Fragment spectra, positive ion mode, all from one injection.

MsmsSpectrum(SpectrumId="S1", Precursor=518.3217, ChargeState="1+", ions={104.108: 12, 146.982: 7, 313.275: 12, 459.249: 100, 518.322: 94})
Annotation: LPC 16:0, C24H50NO7P, [M+Na]+ (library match). Branching and the place of the chain on the backbone are not determined. It comes off at 1.7 min.
Assigned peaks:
  104.108 C5H14NO+
  146.982 C2H5NaO4P+
  313.275 C19H37O3+
  459.249 C21H41NaO7P+
  518.322 C24H50NNaO7P+ (precursor)

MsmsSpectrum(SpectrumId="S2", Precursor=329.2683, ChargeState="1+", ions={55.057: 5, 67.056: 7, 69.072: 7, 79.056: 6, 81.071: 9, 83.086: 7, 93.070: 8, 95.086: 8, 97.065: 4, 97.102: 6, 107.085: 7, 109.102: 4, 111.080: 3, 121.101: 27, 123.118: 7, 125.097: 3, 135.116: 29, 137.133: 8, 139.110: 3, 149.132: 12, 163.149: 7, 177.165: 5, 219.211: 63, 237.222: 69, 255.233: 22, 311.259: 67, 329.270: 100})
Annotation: The ion is C19H37O4+. Estimated probability 1.00. It comes off at 2.2 min.
Assigned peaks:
  79.056 C6H7+
  81.071 C6H9+
  83.086 C6H11+
  93.070 C7H9+
  95.086 C7H11+
  97.065 C6H9O+
  97.102 C7H13+
  107.085 C8H11+
  109.102 C8H13+
  111.080 C7H11O+
  121.101 C9H13+
  123.118 C9H15+
  125.097 C8H13O+
  135.116 C10H15+
  137.133 C10H17+
  149.132 C11H17+
  163.149 C12H19+
  177.165 C13H21+
  219.211 C16H27+
  237.222 C16H29O+
  255.233 C16H31O2+
  311.259 C19H35O3+
  329.270 C19H37O4+ (precursor)

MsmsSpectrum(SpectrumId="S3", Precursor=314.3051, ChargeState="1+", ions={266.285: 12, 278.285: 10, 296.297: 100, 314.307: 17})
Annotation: C19H40NO2+; most likely C19H39NO2 as [M+H]+. No structure assigned. Estimated probability 0.98. It comes off at 2.4 min.
Assigned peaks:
  266.285 C18H36N+
  278.285 C19H36N+
  296.297 C19H38NO+
  314.307 C19H40NO2+ (precursor)

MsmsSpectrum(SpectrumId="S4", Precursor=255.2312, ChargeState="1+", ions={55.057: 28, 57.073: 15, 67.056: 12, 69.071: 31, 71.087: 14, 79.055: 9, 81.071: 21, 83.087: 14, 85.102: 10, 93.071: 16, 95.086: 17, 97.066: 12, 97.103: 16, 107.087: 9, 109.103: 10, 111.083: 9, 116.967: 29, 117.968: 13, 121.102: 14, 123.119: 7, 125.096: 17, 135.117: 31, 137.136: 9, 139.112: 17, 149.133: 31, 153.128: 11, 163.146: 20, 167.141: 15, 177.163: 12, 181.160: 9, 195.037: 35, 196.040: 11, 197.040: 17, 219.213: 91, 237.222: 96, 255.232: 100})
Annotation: The ion is C16H31O2+. Estimated probability 1.00. Co-elutes with S2, which gives this ion as a fragment: possibly formed in the source. It comes off at 2.2 min.
Assigned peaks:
  69.071 C5H9+
  79.055 C6H7+
  81.071 C6H9+
  83.087 C6H11+
  85.102 C6H13+
  93.071 C7H9+
  95.086 C7H11+
  97.066 C6H9O+
  121.102 C9H13+
  125.096 C8H13O+
  135.117 C10H15+
  139.112 C9H15O+
  153.128 C10H17O+
  181.160 C12H21O+
  219.213 C16H27+
  237.222 C16H29O+
  255.232 C16H31O2+ (precursor)

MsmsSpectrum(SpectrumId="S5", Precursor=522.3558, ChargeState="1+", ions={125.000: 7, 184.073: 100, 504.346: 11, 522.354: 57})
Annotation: The ion is C26H53NO7P+. Estimated probability 1.00. It comes off at 1.6 min.
Assigned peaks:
  125.000 C2H6O4P+
  184.073 C5H15NO4P+
  504.346 C26H51NO6P+
  522.354 C26H53NO7P+ (precursor)

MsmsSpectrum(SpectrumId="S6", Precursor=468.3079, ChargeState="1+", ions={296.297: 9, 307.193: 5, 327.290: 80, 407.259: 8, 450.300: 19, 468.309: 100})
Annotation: Level 3: LPE 17:0 | C22H46NO7P | [M+H]+. It comes off at 2.0 min.
Assigned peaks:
  296.297 C19H38NO+
  327.290 C20H39O3+
  407.259 C20H40O6P+
  450.300 C22H45NO6P+
  468.309 C22H47NO7P+ (precursor)

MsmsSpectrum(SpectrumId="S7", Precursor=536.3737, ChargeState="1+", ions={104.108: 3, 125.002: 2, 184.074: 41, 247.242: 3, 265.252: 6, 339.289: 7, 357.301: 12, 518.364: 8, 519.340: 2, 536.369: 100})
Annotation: Level 3: LPC 19:1 | C27H54NO7P | [M+H]+. It comes off at 2.1 min.
Assigned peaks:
  104.108 C5H14NO+
  184.074 C5H15NO4P+
  247.242 C18H31+
  265.252 C18H33O+
  339.289 C21H39O3+
  357.301 C21H41O4+
  518.364 C27H53NO6P+
  536.369 C27H55NO7P+ (precursor)

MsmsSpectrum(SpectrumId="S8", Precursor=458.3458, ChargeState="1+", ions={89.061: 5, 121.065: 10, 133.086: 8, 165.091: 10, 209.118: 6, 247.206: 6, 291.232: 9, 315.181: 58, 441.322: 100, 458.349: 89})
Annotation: C25H48NO6+; most likely C25H44O6 as [M+NH4]+. No structure assigned. Estimated probability 0.99. It comes off at 1.5 min.
Candidates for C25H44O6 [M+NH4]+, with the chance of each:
  0.50 CCCCCCC(C)(C)c1ccc(OCCOCCOCCOCCOCCO)cc1
  0.06 CCCCCCCCCc1ccc(OCCOCCOCCOCCOCCO)cc1
  0.04 CCC(C)CCC(CC)c1ccc(OCCOCCOCCOCCOCCO)cc1
  0.04 CCCCCC(C)(CC)c1ccc(OCCOCCOCCOCCOCCO)cc1
  0.36 none of these
Assigned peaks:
  121.065 C8H9O+
  165.091 C10H13O2+
  209.118 C12H17O3+
  247.206 C17H27O+
  315.181 C16H27O6+
  441.322 C25H45O6+
  458.349 C25H48NO6+ (precursor)

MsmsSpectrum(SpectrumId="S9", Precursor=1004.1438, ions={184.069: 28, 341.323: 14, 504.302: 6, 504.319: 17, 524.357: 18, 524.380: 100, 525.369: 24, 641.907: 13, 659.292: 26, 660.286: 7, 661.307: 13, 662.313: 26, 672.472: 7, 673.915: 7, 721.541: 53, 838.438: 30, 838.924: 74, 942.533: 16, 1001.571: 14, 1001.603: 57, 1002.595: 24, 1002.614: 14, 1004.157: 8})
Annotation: Unknown. It comes off at 2.6 min.

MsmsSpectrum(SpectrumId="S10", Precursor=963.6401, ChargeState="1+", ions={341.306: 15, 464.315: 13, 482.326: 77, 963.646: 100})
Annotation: The ion is C46H97N2O14P2+. Estimated probability 0.95. It comes off at 2.6 min.
Assigned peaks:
  341.306 C21H41O3+
  963.646 C46H97N2O14P2+ (precursor)

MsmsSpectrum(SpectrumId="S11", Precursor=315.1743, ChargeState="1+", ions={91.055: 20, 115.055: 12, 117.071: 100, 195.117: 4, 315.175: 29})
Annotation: Best ion formula, uncertain: C23H23O+. Estimated probability 0.78. It comes off at 1.6 min.
Assigned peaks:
  91.055 C7H7+
  115.055 C9H7+
  117.071 C9H9+
  195.117 C15H15+
  315.175 C23H23O+ (precursor)

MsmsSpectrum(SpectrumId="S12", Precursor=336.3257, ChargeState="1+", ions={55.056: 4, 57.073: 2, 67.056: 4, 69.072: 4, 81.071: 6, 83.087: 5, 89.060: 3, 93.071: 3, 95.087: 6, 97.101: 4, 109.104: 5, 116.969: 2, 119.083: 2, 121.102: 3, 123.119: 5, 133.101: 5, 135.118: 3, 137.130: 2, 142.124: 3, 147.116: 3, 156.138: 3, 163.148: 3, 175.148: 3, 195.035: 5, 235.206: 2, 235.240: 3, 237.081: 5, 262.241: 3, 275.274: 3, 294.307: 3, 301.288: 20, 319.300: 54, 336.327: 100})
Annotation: The ion is C22H42NO+. Estimated probability 0.99. It comes off at 2.0 min.
Assigned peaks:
  81.071 C6H9+
  83.087 C6H11+
  93.071 C7H9+
  97.101 C7H13+
  121.102 C9H13+
  133.101 C10H13+
  135.118 C10H15+
  142.124 C8H16NO+
  147.116 C11H15+
  156.138 C9H18NO+
  163.148 C12H19+
  175.148 C13H19+
  235.206 C16H27O+
  275.274 C20H35+
  301.288 C22H37+
  319.300 C22H39O+
  336.327 C22H42NO+ (precursor)

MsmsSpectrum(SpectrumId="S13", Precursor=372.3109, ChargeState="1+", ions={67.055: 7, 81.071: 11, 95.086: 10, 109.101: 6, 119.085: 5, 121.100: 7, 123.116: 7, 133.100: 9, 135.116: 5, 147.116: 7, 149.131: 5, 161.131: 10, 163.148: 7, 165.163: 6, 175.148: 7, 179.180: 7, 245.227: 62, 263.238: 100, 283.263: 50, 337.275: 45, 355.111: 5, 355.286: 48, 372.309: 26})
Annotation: The ion is C21H42NO4+. Class: Fatty Acyls. Estimated probability 1.00. It comes off at 2.4 min.
Assigned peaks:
  67.055 C5H7+
  81.071 C6H9+
  95.086 C7H11+
  109.101 C8H13+
  119.085 C9H11+
  123.116 C9H15+
  133.100 C10H13+
  135.116 C10H15+
  147.116 C11H15+
  163.148 C12H19+
  175.148 C13H19+
  179.180 C13H23+
  245.227 C18H29+
  263.238 C18H31O+
  283.263 C18H35O2+
  337.275 C21H37O3+
  355.286 C21H39O4+
  372.309 C21H42NO4+ (precursor)

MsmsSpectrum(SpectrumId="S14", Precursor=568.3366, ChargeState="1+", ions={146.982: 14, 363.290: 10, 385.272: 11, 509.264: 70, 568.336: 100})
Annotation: Lipid LPC 20:3 (C28H52NO7P, [M+Na]+); chains and positions are not fixed. Estimated probability 0.93. It comes off at 1.6 min.
Assigned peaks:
  146.982 C2H5NaO4P+
  509.264 C25H43NaO7P+
  568.336 C28H52NNaO7P+ (precursor)

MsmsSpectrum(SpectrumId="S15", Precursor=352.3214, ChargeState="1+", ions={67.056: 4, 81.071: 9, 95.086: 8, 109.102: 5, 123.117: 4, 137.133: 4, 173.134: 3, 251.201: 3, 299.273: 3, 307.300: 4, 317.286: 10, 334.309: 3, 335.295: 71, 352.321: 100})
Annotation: The ion is C22H42NO2+. Estimated probability 0.99. It comes off at 2.1 min.
Assigned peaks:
  95.086 C7H11+
  109.102 C8H13+
  123.117 C9H15+
  137.133 C10H17+
  173.134 C13H17+
  251.201 C16H27O2+
  299.273 C22H35+
  307.300 C21H39O+
  317.286 C22H37O+
  335.295 C22H39O2+
  352.321 C22H42NO2+ (precursor)

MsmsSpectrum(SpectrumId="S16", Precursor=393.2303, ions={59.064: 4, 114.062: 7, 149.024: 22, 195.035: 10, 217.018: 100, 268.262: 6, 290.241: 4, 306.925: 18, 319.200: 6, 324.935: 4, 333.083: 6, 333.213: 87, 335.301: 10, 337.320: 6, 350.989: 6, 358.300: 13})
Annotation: Unknown. It comes off at 2.4 min.

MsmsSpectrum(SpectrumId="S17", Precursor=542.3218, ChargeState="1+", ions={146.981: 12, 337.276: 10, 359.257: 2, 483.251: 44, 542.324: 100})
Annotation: C26H50NNaO7P+; most likely C26H50NO7P as [M+Na]+. No structure assigned. Estimated probability 0.96. It comes off at 1.4 min.
Assigned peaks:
  146.981 C2H5NaO4P+
  337.276 C21H37O3+
  359.257 C21H36NaO3+
  483.251 C23H41NaO7P+
  542.324 C26H50NNaO7P+ (precursor)

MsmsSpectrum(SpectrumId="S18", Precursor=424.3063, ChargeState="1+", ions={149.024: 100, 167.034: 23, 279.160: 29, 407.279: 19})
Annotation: C24H42NO5+; most likely C24H38O5 as [M+NH4]+. No structure assigned. Estimated probability 0.99. It comes off at 2.0 min.
Assigned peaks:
  149.024 C8H5O3+
  167.034 C8H7O4+
  279.160 C16H23O4+
  407.279 C24H39O5+

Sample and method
Source: Homo sapiens
Sample: strain: Huh-7; method: positive mode QTOF; material: cultured liver cells
Project: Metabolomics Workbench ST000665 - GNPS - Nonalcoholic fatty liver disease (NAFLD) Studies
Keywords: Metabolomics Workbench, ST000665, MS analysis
